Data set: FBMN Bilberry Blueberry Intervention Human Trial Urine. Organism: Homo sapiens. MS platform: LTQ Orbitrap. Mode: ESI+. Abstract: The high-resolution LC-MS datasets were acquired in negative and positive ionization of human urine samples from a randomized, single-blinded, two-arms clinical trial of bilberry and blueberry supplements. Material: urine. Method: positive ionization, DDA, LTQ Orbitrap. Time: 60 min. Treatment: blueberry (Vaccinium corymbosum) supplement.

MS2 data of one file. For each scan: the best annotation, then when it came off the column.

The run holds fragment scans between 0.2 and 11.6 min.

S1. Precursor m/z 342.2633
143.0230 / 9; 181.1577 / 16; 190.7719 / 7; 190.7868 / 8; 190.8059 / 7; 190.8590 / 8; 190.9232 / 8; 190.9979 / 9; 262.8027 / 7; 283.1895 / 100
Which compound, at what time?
Assigned ions: 283.1895 C16H27O4+, 181.1577 C12H21O+. Composition C19H36NO4+; not identified further. Class: Fatty Acyls. Retention time: 540 s.

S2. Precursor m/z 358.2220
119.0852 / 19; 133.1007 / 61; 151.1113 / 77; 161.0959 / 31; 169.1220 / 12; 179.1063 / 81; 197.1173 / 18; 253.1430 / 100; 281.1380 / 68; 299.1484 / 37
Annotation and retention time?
Composition C18H32NO6+; not identified further. Retention time: 363 s.

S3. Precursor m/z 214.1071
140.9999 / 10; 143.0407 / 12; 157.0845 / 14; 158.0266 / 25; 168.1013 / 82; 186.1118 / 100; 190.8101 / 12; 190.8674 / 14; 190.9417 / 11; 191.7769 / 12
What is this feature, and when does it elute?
Assigned ions: 186.1118 C9H16NO3+, 168.1013 C9H14NO2+. Composition C10H16NO4+; not identified further. Retention time: 284 s.

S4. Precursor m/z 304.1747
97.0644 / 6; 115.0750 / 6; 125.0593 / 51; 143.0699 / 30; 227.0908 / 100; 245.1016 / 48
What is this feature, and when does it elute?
Composition C14H26NO6+; not identified further. Retention time: 228 s.

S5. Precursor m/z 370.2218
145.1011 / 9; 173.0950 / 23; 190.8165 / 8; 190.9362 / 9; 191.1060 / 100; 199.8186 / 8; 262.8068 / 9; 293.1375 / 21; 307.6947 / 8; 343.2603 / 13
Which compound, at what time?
Fragments: 191.1060 C12H15O2+, 173.0950 C12H13O+. Composition C19H32NO6+; not identified further. Retention time: 385 s.

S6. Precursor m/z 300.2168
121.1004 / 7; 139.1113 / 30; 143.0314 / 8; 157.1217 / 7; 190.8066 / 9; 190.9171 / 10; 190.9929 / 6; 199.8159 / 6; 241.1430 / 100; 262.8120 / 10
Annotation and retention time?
Composition C16H30NO4+; not identified further. Retention time: 432 s.

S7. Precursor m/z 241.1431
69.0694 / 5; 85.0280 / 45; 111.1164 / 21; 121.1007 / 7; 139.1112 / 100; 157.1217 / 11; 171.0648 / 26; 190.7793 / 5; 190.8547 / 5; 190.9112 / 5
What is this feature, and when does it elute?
Assigned ions: 171.0648 C8H11O4+, 157.1217 C9H17O2+, 139.1112 C9H15O+, 121.1007 C9H13+, 111.1164 C8H15+, 85.0280 C4H5O2+. Composition C13H21O4+; not identified further. Retention time: 423 s.

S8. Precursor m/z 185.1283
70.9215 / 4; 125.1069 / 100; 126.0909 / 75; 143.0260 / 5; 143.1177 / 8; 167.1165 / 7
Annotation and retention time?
Assigned ions: 126.0909 C7H12NO+, 125.1069 C7H13N2+. Composition C9H17N2O2+; not identified further. Retention time: 200 s.

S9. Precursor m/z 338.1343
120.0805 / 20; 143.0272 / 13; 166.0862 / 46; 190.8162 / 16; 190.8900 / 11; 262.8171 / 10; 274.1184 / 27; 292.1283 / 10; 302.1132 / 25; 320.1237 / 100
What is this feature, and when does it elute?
Peaks explained: 320.1237 C15H18N3O5+, 166.0862 C9H12NO2+. Composition C15H20N3O6+; not identified further. Retention time: 253 s.
Candidates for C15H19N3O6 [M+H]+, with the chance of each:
  0.09 Asp-Gly-Phe, NC(CC(=O)O)C(=O)NCC(=O)NC(Cc1ccccc1)C(=O)O
  0.07 Gly-Asp-Phe, NCC(=O)NC(CC(=O)O)C(=O)NC(Cc1ccccc1)C(=O)O
  0.84 none of these

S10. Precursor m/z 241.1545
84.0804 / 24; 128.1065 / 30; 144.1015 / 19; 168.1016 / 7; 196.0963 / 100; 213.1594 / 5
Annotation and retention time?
Main product ions: 213.1594 C11H21N2O2+, 196.0963 C10H14NO3+, 168.1016 C9H14NO2+, 144.1015 C7H14NO2+, 128.1065 C7H14NO+, 84.0804 C5H10N+. Composition C12H21N2O3+; not identified further. Retention time: 82 s.

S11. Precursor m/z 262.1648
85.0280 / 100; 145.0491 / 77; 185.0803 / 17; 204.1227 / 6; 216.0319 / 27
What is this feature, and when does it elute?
Fragments: 145.0491 C6H9O4+, 85.0280 C4H5O2+. Level 3: CAR 5:0;O | C12H23NO5 | [M+H]+. Retention time: 93 s.

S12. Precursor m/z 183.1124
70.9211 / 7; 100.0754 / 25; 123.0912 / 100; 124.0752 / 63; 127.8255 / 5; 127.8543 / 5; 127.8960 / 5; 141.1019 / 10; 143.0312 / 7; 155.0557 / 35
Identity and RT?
Peaks explained: 124.0752 C7H10NO+, 123.0912 C7H11N2+, 100.0754 C5H10NO+. Composition C9H15N2O2+; not identified further. Retention time: 102 s.

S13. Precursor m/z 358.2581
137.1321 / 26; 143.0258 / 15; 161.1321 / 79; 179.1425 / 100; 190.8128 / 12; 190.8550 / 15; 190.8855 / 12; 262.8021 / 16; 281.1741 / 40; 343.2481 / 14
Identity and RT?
Fragment formulas: 281.1741 C16H25O4+, 179.1425 C12H19O+, 161.1321 C12H17+, 137.1321 C10H17+. Composition C19H36NO5+; not identified further. Retention time: 435 s.

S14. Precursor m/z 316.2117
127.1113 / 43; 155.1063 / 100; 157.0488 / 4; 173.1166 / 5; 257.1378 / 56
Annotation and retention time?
Peaks explained: 257.1378 C13H21O5+, 173.1166 C9H17O3+, 157.0488 C7H9O4+, 155.1063 C9H15O2+, 127.1113 C8H15O+. Composition C16H30NO5+; not identified further. Retention time: 340 s.

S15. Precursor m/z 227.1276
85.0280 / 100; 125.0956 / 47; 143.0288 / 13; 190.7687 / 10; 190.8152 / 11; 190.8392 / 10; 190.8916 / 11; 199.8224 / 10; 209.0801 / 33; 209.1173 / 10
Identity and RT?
Fragment formulas: 209.1173 C12H17O3+, 125.0956 C8H13O+, 85.0280 C4H5O2+. Composition C12H19O4+; not identified further. Retention time: 348 s.

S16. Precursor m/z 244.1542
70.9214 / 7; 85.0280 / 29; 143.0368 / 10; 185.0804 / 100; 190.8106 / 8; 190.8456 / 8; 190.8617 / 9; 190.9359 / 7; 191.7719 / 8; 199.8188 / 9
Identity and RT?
Fragments: 185.0804 C9H13O4+, 85.0280 C4H5O2+. Composition C12H22NO4+; not identified further. Retention time: 252 s.

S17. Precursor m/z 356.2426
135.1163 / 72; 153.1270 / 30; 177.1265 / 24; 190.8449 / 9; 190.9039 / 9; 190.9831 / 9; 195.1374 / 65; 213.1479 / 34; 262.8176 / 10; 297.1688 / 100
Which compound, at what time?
Fragment formulas: 297.1688 C16H25O5+, 213.1479 C12H21O3+, 195.1374 C12H19O2+, 177.1265 C12H17O+, 153.1270 C10H17O+, 135.1163 C10H15+. Composition C19H34NO5+; not identified further. Class: Fatty Acyls. Retention time: 411 s.

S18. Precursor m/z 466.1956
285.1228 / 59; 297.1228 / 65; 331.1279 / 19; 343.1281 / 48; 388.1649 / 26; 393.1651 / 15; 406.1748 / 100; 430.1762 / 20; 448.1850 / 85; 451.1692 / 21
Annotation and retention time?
Fragment formulas: 448.1850 C25H26N3O5+, 406.1748 C23H24N3O4+, 297.1228 C17H17N2O3+. C25H28N3O6+; most likely C25H27N3O6 as [M+H]+. No structure assigned. Class: Tetrapyrroles and derivatives. Retention time: 511 s.
Candidates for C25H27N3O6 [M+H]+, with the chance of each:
  0.25 Uroerythrin, C=CC1=C(C)C(=O)N=C1C=c1[nH]c(=Cc2[nH]c(O)c(C)c2CCC(=O)O)c(CCC(=O)O)c1C
  0.23 C=CC1=C(C)C(=Cc2[nH]c(C=C3NC(=O)C(C)=C3CCC(=O)O)c(CCC(=O)O)c2C)NC1=O
  0.52 none of these

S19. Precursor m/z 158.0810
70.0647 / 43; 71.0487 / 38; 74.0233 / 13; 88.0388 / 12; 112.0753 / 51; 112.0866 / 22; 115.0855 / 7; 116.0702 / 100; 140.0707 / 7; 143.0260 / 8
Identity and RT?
Peaks explained: 116.0702 C5H10NO2+, 112.0753 C6H10NO+, 71.0487 C4H7O+, 70.0647 C4H8N+. Composition C7H12NO3+; not identified further. Retention time: 60 s.

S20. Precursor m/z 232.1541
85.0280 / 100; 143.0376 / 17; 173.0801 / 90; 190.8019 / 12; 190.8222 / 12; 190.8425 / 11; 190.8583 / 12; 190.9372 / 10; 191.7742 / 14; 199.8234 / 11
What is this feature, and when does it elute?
Peaks explained: 173.0801 C8H13O4+, 85.0280 C4H5O2+. Composition C11H22NO4+; not identified further. Retention time: 180 s.

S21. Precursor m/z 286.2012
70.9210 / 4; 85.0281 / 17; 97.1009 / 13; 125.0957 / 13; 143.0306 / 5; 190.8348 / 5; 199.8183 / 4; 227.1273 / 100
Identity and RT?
Main product ions: 227.1273 C12H19O4+, 125.0957 C8H13O+, 97.1009 C7H13+, 85.0281 C4H5O2+. Composition C15H28NO4+; not identified further. Retention time: 383 s.

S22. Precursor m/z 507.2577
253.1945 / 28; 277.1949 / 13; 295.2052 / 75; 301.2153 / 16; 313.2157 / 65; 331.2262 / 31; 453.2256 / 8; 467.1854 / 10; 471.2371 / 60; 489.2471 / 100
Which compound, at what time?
Assigned ions: 489.2471 C27H37O8+, 295.2052 C21H27O+. Ion formula probably C27H39O9+. Retention time: 433 s.

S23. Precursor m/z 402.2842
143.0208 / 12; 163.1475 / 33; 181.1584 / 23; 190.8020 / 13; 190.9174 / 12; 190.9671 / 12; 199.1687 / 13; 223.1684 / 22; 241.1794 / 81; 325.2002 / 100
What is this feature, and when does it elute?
Assigned ions: 325.2002 C18H29O5+, 241.1794 C14H25O3+, 181.1584 C12H21O+, 163.1475 C12H19+. Composition C21H40NO6+; not identified further. Retention time: 476 s.
